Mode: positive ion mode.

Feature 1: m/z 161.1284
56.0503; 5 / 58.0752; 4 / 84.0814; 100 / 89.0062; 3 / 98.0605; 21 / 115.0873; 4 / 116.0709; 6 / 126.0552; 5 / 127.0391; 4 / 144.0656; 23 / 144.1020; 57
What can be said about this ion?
Composition C7H17N2O2+; not identified further. Class: Carboxylic acids and derivatives. tR 729 s. Collision energy 35.
Assigned peaks: m/z 56.0503 C3H6N+ | m/z 84.0814 C5H10N+ | m/z 98.0605 C5H8NO+ | m/z 116.0709 C5H10NO2+ | m/z 144.1020 C7H14NO2+

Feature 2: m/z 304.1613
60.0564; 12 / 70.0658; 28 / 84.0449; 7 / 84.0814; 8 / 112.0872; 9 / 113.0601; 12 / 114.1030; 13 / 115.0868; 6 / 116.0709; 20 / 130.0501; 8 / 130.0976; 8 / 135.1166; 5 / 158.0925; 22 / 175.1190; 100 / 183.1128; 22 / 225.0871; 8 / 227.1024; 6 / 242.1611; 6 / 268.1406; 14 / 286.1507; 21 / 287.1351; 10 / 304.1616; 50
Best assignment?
C11H22N5O5+; most likely C11H21N5O5 as [M+H]+. No structure assigned. Class: Carboxylic acids and derivatives. tR 733 s. Collision energy 35.
Structure candidates for C11H21N5O5 [M+H]+, most likely first: 45% gamma-Glutamylarginine, N=C(N)NCCCC(NC(=O)CCC(N)C(=O)O)C(=O)O | 55% none of these
Assigned peaks: m/z 70.0658 C4H8N+ | m/z 84.0449 C4H6NO+ | m/z 84.0814 C5H10N+ | m/z 112.0872 C5H10N3+ | m/z 113.0601 C6H9O2+ | m/z 114.1030 C5H12N3+ | m/z 115.0868 C5H11N2O+ | m/z 116.0709 C5H10NO2+ | m/z 130.0501 C5H8NO3+ | m/z 130.0976 C5H12N3O+ | m/z 158.0925 C6H12N3O2+ | m/z 175.1190 C6H15N4O2+ | m/z 183.1128 C9H15N2O2+ | m/z 225.0871 C10H13N2O4+ | m/z 227.1024 C10H15N2O4+ | m/z 242.1611 C10H20N5O2+ | m/z 268.1406 C11H18N5O3+ | m/z 287.1351 C11H19N4O5+ | m/z 304.1616 C11H22N5O5+ (precursor)

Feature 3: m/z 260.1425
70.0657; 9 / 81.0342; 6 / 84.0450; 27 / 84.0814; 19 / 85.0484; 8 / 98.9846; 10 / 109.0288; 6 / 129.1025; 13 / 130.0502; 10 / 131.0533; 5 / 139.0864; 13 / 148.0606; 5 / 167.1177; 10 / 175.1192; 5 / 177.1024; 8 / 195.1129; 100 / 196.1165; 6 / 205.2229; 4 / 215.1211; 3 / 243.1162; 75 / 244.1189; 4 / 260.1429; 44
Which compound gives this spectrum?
Best ion formula, uncertain: C11H22N3O2S+. tR 729 s. Collision energy 35.
Assigned peaks: m/z 70.0657 C4H8N+ | m/z 81.0342 C5H5O+ | m/z 84.0450 C4H6NO+ | m/z 84.0814 C5H10N+ | m/z 109.0288 C6H5O2+ | m/z 129.1025 C6H13N2O+ | m/z 131.0533 C6H11OS+ | m/z 139.0864 C7H11N2O+ | m/z 167.1177 C9H15N2O+ | m/z 177.1024 C10H13N2O+ | m/z 195.1129 C10H15N2O2+ | m/z 243.1162 C11H19N2O2S+ | m/z 260.1429 C11H22N3O2S+ (precursor)

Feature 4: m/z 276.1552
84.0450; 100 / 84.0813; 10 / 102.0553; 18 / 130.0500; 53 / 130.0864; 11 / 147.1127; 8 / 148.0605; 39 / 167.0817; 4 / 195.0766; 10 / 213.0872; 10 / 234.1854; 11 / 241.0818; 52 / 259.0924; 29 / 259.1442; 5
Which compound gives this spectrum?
C11H22N3O5+; most likely C11H21N3O5 as [M+H]+. No structure assigned. tR 729 s. Collision energy 35.
Assigned peaks: m/z 84.0450 C4H6NO+ | m/z 84.0813 C5H10N+ | m/z 102.0553 C4H8NO2+ | m/z 130.0500 C5H8NO3+ | m/z 130.0864 C6H12NO2+ | m/z 147.1127 C6H15N2O2+ | m/z 148.0605 C5H10NO4+ | m/z 167.0817 C8H11N2O2+ | m/z 195.0766 C9H11N2O3+ | m/z 213.0872 C9H13N2O4+

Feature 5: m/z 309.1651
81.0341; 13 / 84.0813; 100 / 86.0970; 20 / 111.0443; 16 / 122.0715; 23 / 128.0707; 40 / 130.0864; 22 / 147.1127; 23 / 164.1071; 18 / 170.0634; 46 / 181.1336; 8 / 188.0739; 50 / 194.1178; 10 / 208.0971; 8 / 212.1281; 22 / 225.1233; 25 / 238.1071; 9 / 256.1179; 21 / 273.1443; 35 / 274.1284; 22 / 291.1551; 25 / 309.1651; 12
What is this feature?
C12H25N2O7+; most likely C12H24N2O7 as [M+H]+. No structure assigned. tR 728 s. Collision energy 35.
Structure candidates for C12H24N2O7 [M+H]+, most likely first: 35% fructosyl-lysine, NC(CCCCNCC(=O)C(O)C(O)C(O)CO)C(=O)O | 6% NCCCCC(NCC(=O)C(O)C(O)C(O)CO)C(=O)O | 59% none of these
Assigned peaks: m/z 81.0341 C5H5O+ | m/z 84.0813 C5H10N+ | m/z 86.0970 C5H12N+ | m/z 111.0443 C6H7O2+ | m/z 128.0707 C6H10NO2+ | m/z 130.0864 C6H12NO2+ | m/z 147.1127 C6H15N2O2+ | m/z 164.1071 C10H14NO+ | m/z 181.1336 C10H17N2O+ | m/z 194.1178 C11H16NO2+ | m/z 208.0971 C11H14NO3+ | m/z 212.1281 C11H18NO3+ | m/z 225.1233 C11H17N2O3+ | m/z 238.1071 C12H16NO4+ | m/z 256.1179 C12H18NO5+ | m/z 273.1443 C12H21N2O5+ | m/z 274.1284 C12H20NO6+ | m/z 291.1551 C12H23N2O6+ | m/z 309.1651 C12H25N2O7+ (precursor)

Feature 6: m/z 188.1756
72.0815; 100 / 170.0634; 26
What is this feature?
C9H22N3O+; most likely C9H21N3O as [M+H]+. No structure assigned. tR 726 s. Collision energy 35.
Assigned peaks: m/z 72.0815 C4H10N+

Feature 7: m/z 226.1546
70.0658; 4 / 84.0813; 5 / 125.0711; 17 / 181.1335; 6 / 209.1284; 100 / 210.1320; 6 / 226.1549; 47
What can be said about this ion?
C11H20N3O2+; most likely C11H19N3O2 as [M+H]+. No structure assigned. tR 755 s. Collision energy 35.
Structure candidates for C11H19N3O2 [M+H]+, most likely first: 40% NCCCCC1NC(=O)C2CCCN2C1=O | 60% none of these
Assigned peaks: m/z 84.0813 C5H10N+ | m/z 125.0711 C6H9N2O+ | m/z 181.1335 C10H17N2O+ | m/z 209.1284 C11H17N2O2+ | m/z 226.1549 C11H20N3O2+ (precursor)

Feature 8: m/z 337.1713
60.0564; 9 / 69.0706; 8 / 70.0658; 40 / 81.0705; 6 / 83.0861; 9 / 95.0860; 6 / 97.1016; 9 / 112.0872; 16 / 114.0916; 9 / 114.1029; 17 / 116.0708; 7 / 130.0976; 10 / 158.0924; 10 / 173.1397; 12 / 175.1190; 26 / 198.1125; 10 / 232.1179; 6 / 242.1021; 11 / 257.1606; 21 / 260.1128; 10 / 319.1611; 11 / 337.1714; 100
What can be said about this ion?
C12H25N4O7+; most likely C12H24N4O7 as [M+H]+. No structure assigned. tR 713 s. Collision energy 35.
Structure candidates for C12H24N4O7 [M+H]+, most likely first: 22% N2-Fructopyranosylarginine, N=C(N)NCCCC(NCC1(O)OCC(O)C(O)C1O)C(=O)O | 9% NC(N)=NCCCC(NCC(=O)C(O)C(O)C(O)CO)C(=O)O | 5% NC(N)=NCCCC(NC1C(O)OC(CO)C(O)C1O)C(=O)O | 64% none of these
Assigned peaks: m/z 69.0706 C5H9+ | m/z 70.0658 C4H8N+ | m/z 81.0705 C6H9+ | m/z 83.0861 C6H11+ | m/z 95.0860 C7H11+ | m/z 97.1016 C7H13+ | m/z 112.0872 C5H10N3+ | m/z 114.0916 C6H12NO+ | m/z 114.1029 C5H12N3+ | m/z 116.0708 C5H10NO2+ | m/z 130.0976 C5H12N3O+ | m/z 158.0924 C6H12N3O2+ | m/z 173.1397 C7H17N4O+ | m/z 175.1190 C6H15N4O2+ | m/z 198.1125 C10H16NO3+ | m/z 232.1179 C10H18NO5+ | m/z 242.1021 C11H16NO5+ | m/z 257.1606 C11H21N4O3+ | m/z 260.1128 C11H18NO6+ | m/z 319.1611 C12H23N4O6+ | m/z 337.1714 C12H25N4O7+ (precursor)

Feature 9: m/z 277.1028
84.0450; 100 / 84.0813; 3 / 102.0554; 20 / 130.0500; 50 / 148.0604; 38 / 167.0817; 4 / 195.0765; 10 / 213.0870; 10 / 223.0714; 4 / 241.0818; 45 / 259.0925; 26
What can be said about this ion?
C10H17N2O7+; most likely C10H16N2O7 as [M+H]+. No structure assigned. Class: Carboxylic acids and derivatives. tR 724 s. Collision energy 35.
Structure candidates for C10H16N2O7 [M+H]+, most likely first: 19% Glu-glu, NC(CCC(=O)O)C(=O)NC(CCC(=O)O)C(=O)O | 4% .gamma.-Glutamyl-L-glutamic Acid, NC(CCC(=O)NC(CCC(=O)O)C(=O)O)C(=O)O | 77% none of these
Assigned peaks: m/z 84.0450 C4H6NO+ | m/z 102.0554 C4H8NO2+ | m/z 130.0500 C5H8NO3+ | m/z 148.0604 C5H10NO4+ | m/z 167.0817 C8H11N2O2+ | m/z 195.0765 C9H11N2O3+ | m/z 213.0870 C9H13N2O4+ | m/z 241.0818 C10H13N2O5+ | m/z 259.0925 C10H15N2O6+

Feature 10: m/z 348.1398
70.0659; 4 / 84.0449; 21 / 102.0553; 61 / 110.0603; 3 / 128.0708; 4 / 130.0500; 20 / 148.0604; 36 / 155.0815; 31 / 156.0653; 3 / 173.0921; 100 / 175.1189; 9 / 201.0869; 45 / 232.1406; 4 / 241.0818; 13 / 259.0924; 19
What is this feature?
C13H22N3O8+; most likely C13H21N3O8 as [M+H]+. No structure assigned. tR 705 s. Collision energy 35.
Structure candidates for C13H21N3O8 [M+H]+, most likely first: 7% Ala-Glu-Glu, CC(N)C(=O)NC(CCC(=O)O)C(=O)NC(CCC(=O)O)C(=O)O | 5% Glu-Ala-Glu, CC(NC(=O)C(N)CCC(=O)O)C(=O)NC(CCC(=O)O)C(=O)O | 88% none of these
Assigned peaks: m/z 70.0659 C4H8N+ | m/z 84.0449 C4H6NO+ | m/z 102.0553 C4H8NO2+ | m/z 130.0500 C5H8NO3+ | m/z 148.0604 C5H10NO4+ | m/z 155.0815 C7H11N2O2+ | m/z 173.0921 C7H13N2O3+ | m/z 201.0869 C8H13N2O4+ | m/z 241.0818 C10H13N2O5+ | m/z 259.0924 C10H15N2O6+

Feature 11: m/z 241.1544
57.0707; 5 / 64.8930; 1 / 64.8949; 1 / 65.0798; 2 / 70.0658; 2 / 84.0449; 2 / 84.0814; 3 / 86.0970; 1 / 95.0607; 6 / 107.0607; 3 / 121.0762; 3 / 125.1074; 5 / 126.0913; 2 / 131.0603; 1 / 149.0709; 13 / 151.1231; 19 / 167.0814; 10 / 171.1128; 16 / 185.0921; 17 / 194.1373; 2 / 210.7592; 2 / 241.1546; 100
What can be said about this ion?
C12H21N2O3+; most likely C12H20N2O3 as [M+H]+. No structure assigned. tR 746 s. Collision energy 35.
Structure candidates for C12H20N2O3 [M+H]+, most likely first: 15% Pirbuterol, CC(C)(C)NCC(O)c1ccc(O)c(CO)n1 | 85% none of these
Assigned peaks: m/z 57.0707 C4H9+ | m/z 70.0658 C4H8N+ | m/z 84.0449 C4H6NO+ | m/z 84.0814 C5H10N+ | m/z 86.0970 C5H12N+ | m/z 95.0607 C5H7N2+ | m/z 107.0607 C6H7N2+ | m/z 121.0762 C7H9N2+ | m/z 125.1074 C7H13N2+ | m/z 126.0913 C7H12NO+ | m/z 131.0603 C8H7N2+ | m/z 151.1231 C9H15N2+ | m/z 167.0814 C8H11N2O2+ | m/z 171.1128 C8H15N2O2+ | m/z 185.0921 C8H13N2O3+ | m/z 241.1546 C12H21N2O3+ (precursor)

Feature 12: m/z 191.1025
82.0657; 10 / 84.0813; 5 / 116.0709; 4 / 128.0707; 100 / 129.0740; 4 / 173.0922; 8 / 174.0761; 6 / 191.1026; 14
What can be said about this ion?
C7H15N2O4+; most likely C7H14N2O4 as [M+H]+. No structure assigned. Class: Carboxylic acids and derivatives. tR 726 s. Collision energy 35.
Structure candidates for C7H14N2O4 [M+H]+, most likely first: 33% 2,6-diaminopimelic acid, NC(CCCC(N)C(=O)O)C(=O)O | 4% 2,5-diamino-3-methylhexanedioic acid, CC(CC(N)C(=O)O)C(N)C(=O)O | 63% none of these
Assigned peaks: m/z 82.0657 C5H8N+ | m/z 84.0813 C5H10N+ | m/z 116.0709 C5H10NO2+ | m/z 128.0707 C6H10NO2+ | m/z 173.0922 C7H13N2O3+ | m/z 174.0761 C7H12NO4+ | m/z 191.1026 C7H15N2O4+ (precursor)

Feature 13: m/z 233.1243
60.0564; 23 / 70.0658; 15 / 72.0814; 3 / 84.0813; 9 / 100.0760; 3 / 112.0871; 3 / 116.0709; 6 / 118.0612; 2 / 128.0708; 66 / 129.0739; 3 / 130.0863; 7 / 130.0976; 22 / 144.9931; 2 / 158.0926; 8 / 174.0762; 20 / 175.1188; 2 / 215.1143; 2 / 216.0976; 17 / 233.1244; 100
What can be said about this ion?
C8H17N4O4+; most likely C8H16N4O4 as [M+H]+. No structure assigned. Class: Carboxylic acids and derivatives. tR 716 s. Collision energy 35.
Structure candidates for C8H16N4O4 [M+H]+, most likely first: 24% 5-carbamimidamido-2-(carboxymethylamino)pentanoic acid, N=C(N)NCCCC(NCC(=O)O)C(=O)O | 76% none of these
Assigned peaks: m/z 70.0658 C4H8N+ | m/z 72.0814 C4H10N+ | m/z 84.0813 C5H10N+ | m/z 100.0760 C5H10NO+ | m/z 112.0871 C5H10N3+ | m/z 116.0709 C5H10NO2+ | m/z 128.0708 C6H10NO2+ | m/z 130.0863 C6H12NO2+ | m/z 130.0976 C5H12N3O+ | m/z 158.0926 C6H12N3O2+ | m/z 174.0762 C7H12NO4+ | m/z 216.0976 C8H14N3O4+ | m/z 233.1244 C8H17N4O4+ (precursor)

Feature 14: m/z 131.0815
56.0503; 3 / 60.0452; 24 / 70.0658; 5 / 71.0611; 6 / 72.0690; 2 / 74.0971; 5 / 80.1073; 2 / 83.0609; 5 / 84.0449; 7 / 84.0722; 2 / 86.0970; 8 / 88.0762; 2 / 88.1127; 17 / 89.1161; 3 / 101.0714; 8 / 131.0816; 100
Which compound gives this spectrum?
Composition C5H11N2O2+; not identified further. tR 758 s. Collision energy 35.
Assigned peaks: m/z 56.0503 C3H6N+ | m/z 60.0452 C2H6NO+ | m/z 70.0658 C4H8N+ | m/z 71.0611 C3H7N2+ | m/z 83.0609 C4H7N2+ | m/z 84.0449 C4H6NO+ | m/z 88.0762 C4H10NO+ | m/z 101.0714 C4H9N2O+ | m/z 131.0816 C5H11N2O2+ (precursor)

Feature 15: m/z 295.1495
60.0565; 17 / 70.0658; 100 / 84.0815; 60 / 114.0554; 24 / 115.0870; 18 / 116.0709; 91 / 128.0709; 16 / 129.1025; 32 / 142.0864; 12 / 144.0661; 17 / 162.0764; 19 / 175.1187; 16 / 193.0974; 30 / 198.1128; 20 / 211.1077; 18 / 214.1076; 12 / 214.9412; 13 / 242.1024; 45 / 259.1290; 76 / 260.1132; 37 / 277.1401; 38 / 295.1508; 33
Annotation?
C11H23N2O7+; most likely C11H22N2O7 as [M+H]+. No structure assigned. Class: Carboxylic acids and derivatives. tR 720 s. Collision energy 35.
Structure candidates for C11H22N2O7 [M+H]+, most likely first: 12% NCCCC(NCC(=O)C(O)C(O)C(O)CO)C(=O)O | 8% NC(CCCNCC(=O)C(O)C(O)C(O)CO)C(=O)O (in silico) | 80% none of these
Assigned peaks: m/z 70.0658 C4H8N+ | m/z 84.0815 C5H10N+ | m/z 114.0554 C5H8NO2+ | m/z 115.0870 C5H11N2O+ | m/z 116.0709 C5H10NO2+ | m/z 128.0709 C6H10NO2+ | m/z 129.1025 C6H13N2O+ | m/z 142.0864 C7H12NO2+ | m/z 144.0661 C6H10NO3+ | m/z 162.0764 C6H12NO4+ | m/z 193.0974 C10H13N2O2+ | m/z 198.1128 C10H16NO3+ | m/z 211.1077 C10H15N2O3+ | m/z 214.1076 C10H16NO4+ | m/z 242.1024 C11H16NO5+ | m/z 259.1290 C11H19N2O5+ | m/z 260.1132 C11H18NO6+ | m/z 277.1401 C11H21N2O6+ | m/z 295.1508 C11H23N2O7+ (precursor)

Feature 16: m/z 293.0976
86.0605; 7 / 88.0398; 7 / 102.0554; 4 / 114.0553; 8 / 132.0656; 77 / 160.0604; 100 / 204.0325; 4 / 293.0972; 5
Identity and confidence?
Neutral formula C10H16N2O8 ([M+H]+); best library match EDTA, SMILES O=C(O)CN(CCN(CC(=O)O)CC(=O)O)CC(=O)O. tR 745 s. Collision energy 35.
Assigned peaks: m/z 86.0605 C4H8NO+ | m/z 88.0398 C3H6NO2+ | m/z 102.0554 C4H8NO2+ | m/z 114.0553 C5H8NO2+ | m/z 132.0656 C5H10NO3+ | m/z 160.0604 C6H10NO4+ from *CCN(CC(=O)O)CC(=O)O | m/z 293.0972 C10H17N2O8+ (precursor)

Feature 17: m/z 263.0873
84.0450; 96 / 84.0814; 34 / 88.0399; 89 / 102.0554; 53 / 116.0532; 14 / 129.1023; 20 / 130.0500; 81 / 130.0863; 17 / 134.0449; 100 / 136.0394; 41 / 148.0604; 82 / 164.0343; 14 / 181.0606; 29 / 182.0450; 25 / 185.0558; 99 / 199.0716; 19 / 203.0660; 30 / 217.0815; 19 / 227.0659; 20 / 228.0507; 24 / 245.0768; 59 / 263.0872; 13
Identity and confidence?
C9H15N2O7+; most likely C9H14N2O7 as [M+H]+. No structure assigned. Class: Carboxylic acids and derivatives. tR 733 s. Collision energy 35.
Structure candidates for C9H14N2O7 [M+H]+, most likely first: 24% Asp-Glu, NC(CC(=O)O)C(=O)NC(CCC(=O)O)C(=O)O | 16% NC(CCC(=O)O)C(=O)NC(CC(=O)O)C(=O)O | 10% Glutamylaspartate, NC(CCC(=O)NC(CC(=O)O)C(=O)O)C(=O)O | 50% none of these
Assigned peaks: m/z 84.0450 C4H6NO+ | m/z 84.0814 C5H10N+ | m/z 88.0399 C3H6NO2+ | m/z 102.0554 C4H8NO2+ | m/z 129.1023 C6H13N2O+ | m/z 130.0500 C5H8NO3+ | m/z 130.0863 C6H12NO2+ | m/z 134.0449 C4H8NO4+ | m/z 136.0394 C7H6NO2+ | m/z 148.0604 C5H10NO4+ | m/z 164.0343 C8H6NO3+ | m/z 181.0606 C8H9N2O3+ | m/z 182.0450 C8H8NO4+ | m/z 185.0558 C7H9N2O4+ | m/z 199.0716 C8H11N2O4+ | m/z 203.0660 C7H11N2O5+ | m/z 217.0815 C8H13N2O5+ | m/z 227.0659 C9H11N2O5+ | m/z 228.0507 C9H10NO6+ | m/z 245.0768 C9H13N2O6+ | m/z 263.0872 C9H15N2O7+ (precursor)

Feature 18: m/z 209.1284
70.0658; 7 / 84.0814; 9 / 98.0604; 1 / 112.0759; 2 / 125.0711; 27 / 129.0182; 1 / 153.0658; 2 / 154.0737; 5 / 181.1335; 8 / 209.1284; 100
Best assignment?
Composition C11H17N2O2+; not identified further. Class: Carboxylic acids and derivatives. tR 757 s. Collision energy 35.
Assigned peaks: m/z 70.0658 C4H8N+ | m/z 84.0814 C5H10N+ | m/z 112.0759 C6H10NO+ | m/z 125.0711 C6H9N2O+ | m/z 153.0658 C7H9N2O2+ | m/z 154.0737 C7H10N2O2+• | m/z 181.1335 C10H17N2O+ | m/z 209.1284 C11H17N2O2+ (precursor)

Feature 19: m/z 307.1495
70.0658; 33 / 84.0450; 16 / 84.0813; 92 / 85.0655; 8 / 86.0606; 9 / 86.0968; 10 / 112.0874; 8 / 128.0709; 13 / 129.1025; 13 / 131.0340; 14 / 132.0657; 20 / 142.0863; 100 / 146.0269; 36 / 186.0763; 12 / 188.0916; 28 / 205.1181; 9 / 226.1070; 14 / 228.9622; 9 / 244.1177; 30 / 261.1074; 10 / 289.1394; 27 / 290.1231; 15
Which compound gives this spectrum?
Composition C12H23N2O7+; not identified further. Class: Carboxylic acids and derivatives. tR 725 s. Collision energy 35.
Assigned peaks: m/z 70.0658 C4H8N+ | m/z 84.0450 C4H6NO+ | m/z 84.0813 C5H10N+ | m/z 85.0655 C5H9O+ | m/z 86.0606 C4H8NO+ | m/z 86.0968 C5H12N+ | m/z 128.0709 C6H10NO2+ | m/z 129.1025 C6H13N2O+ | m/z 131.0340 C5H7O4+ | m/z 132.0657 C5H10NO3+ | m/z 142.0863 C7H12NO2+ | m/z 186.0763 C8H12NO4+ | m/z 188.0916 C8H14NO4+ | m/z 205.1181 C8H17N2O4+ | m/z 226.1070 C11H16NO4+ | m/z 244.1177 C11H18NO5+ | m/z 289.1394 C12H21N2O6+

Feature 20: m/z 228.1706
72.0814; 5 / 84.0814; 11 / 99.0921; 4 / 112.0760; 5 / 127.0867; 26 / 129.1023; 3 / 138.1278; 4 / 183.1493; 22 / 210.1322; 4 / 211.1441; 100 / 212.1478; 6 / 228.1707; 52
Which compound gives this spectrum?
C11H22N3O2+; most likely C11H21N3O2 as [M+H]+. No structure assigned. tR 729 s. Collision energy 35.
Structure candidates for C11H21N3O2 [M+H]+, most likely first: 18% 3-(4-aminobutyl)-6-propan-2-ylpiperazine-2,5-dione, CC(C)C1NC(=O)C(CCCCN)NC1=O (in silico) | 82% none of these
Assigned peaks: m/z 72.0814 C4H10N+ | m/z 84.0814 C5H10N+ | m/z 99.0921 C5H11N2+ | m/z 112.0760 C6H10NO+ | m/z 127.0867 C6H11N2O+ | m/z 183.1493 C10H19N2O+ | m/z 211.1441 C11H19N2O2+ | m/z 228.1707 C11H22N3O2+ (precursor)

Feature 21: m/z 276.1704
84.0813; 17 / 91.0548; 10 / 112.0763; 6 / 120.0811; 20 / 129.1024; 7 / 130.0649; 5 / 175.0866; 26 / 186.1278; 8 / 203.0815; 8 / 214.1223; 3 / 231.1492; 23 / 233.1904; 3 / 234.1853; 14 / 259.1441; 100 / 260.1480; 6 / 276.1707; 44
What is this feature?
Composition C15H22N3O2+; not identified further. Class: Carboxylic acids and derivatives. tR 765 s. Collision energy 35.
Assigned peaks: m/z 84.0813 C5H10N+ | m/z 91.0548 C7H7+ | m/z 112.0763 C6H10NO+ | m/z 120.0811 C8H10N+ | m/z 129.1024 C6H13N2O+ | m/z 130.0649 C9H8N+ | m/z 175.0866 C10H11N2O+ | m/z 186.1278 C13H16N+ | m/z 203.0815 C11H11N2O2+ | m/z 231.1492 C14H19N2O+ | m/z 259.1441 C15H19N2O2+ | m/z 276.1707 C15H22N3O2+ (precursor)

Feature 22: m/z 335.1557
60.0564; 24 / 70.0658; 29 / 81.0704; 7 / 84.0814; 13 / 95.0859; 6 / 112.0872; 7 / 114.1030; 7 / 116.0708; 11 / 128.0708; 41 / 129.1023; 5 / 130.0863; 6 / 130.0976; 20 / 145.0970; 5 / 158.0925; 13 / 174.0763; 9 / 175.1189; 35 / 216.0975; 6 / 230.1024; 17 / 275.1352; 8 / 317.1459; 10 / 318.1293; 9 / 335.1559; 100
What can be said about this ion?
C12H23N4O7+; most likely C12H22N4O7 as [M+H]+. No structure assigned. tR 709 s. Collision energy 35.
Assigned peaks: m/z 70.0658 C4H8N+ | m/z 81.0704 C6H9+ | m/z 84.0814 C5H10N+ | m/z 95.0859 C7H11+ | m/z 112.0872 C5H10N3+ | m/z 114.1030 C5H12N3+ | m/z 116.0708 C5H10NO2+ | m/z 128.0708 C6H10NO2+ | m/z 129.1023 C6H13N2O+ | m/z 130.0863 C6H12NO2+ | m/z 130.0976 C5H12N3O+ | m/z 145.0970 C6H13N2O2+ | m/z 158.0925 C6H12N3O2+ | m/z 174.0763 C7H12NO4+ | m/z 175.1189 C6H15N4O2+ | m/z 216.0975 C8H14N3O4+ | m/z 230.1024 C10H16NO5+ | m/z 275.1352 C10H19N4O5+ | m/z 317.1459 C12H21N4O6+ | m/z 335.1559 C12H23N4O7+ (precursor)

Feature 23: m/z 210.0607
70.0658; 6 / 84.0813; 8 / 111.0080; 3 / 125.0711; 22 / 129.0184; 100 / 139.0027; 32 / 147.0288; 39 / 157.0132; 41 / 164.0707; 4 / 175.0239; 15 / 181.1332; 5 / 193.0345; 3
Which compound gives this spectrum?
Composition C6H12NO7+; not identified further. Class: Carboxylic acids and derivatives. tR 768 s. Collision energy 35.
Assigned peaks: m/z 129.0184 C5H5O4+ | m/z 147.0288 C5H7O5+ | m/z 157.0132 C6H5O5+ | m/z 175.0239 C6H7O6+

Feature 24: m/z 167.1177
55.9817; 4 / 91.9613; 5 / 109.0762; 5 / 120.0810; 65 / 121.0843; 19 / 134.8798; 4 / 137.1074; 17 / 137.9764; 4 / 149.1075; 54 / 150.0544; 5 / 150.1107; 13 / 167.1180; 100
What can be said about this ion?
Composition C9H15N2O+; not identified further. tR 729 s. Collision energy 35.
Assigned peaks: m/z 109.0762 C6H9N2+ | m/z 120.0810 C8H10N+ | m/z 137.1074 C8H13N2+ | m/z 149.1075 C9H13N2+ | m/z 167.1180 C9H15N2O+ (precursor)

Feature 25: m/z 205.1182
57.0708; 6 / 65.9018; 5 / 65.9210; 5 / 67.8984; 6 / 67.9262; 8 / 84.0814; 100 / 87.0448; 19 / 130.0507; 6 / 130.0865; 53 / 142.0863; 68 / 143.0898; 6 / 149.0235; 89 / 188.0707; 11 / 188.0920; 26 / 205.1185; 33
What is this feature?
C8H17N2O4+; most likely C8H16N2O4 as [M+H]+. No structure assigned. tR 713 s. Collision energy 35.
Structure candidates for C8H16N2O4 [M+H]+, most likely first: 26% CML - carboxymethyl lysine, NC(CCCCNCC(=O)O)C(=O)O | 74% none of these
Assigned peaks: m/z 57.0708 C4H9+ | m/z 84.0814 C5H10N+ | m/z 87.0448 C4H7O2+ | m/z 130.0507 C5H8NO3+ | m/z 130.0865 C6H12NO2+ | m/z 142.0863 C7H12NO2+ | m/z 188.0920 C8H14NO4+ | m/z 205.1185 C8H17N2O4+ (precursor)

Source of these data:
Organism or sample type: Bacteroides thetaiotaomicron
Mass spectrometer: Thermo Q-Exactive HF
Sample metadata: method: HILIC-HRMS; strain: ATCC 29148; treatment: 13C-labelled inulin tracer; material: microbial cells; time: 24 h
Study: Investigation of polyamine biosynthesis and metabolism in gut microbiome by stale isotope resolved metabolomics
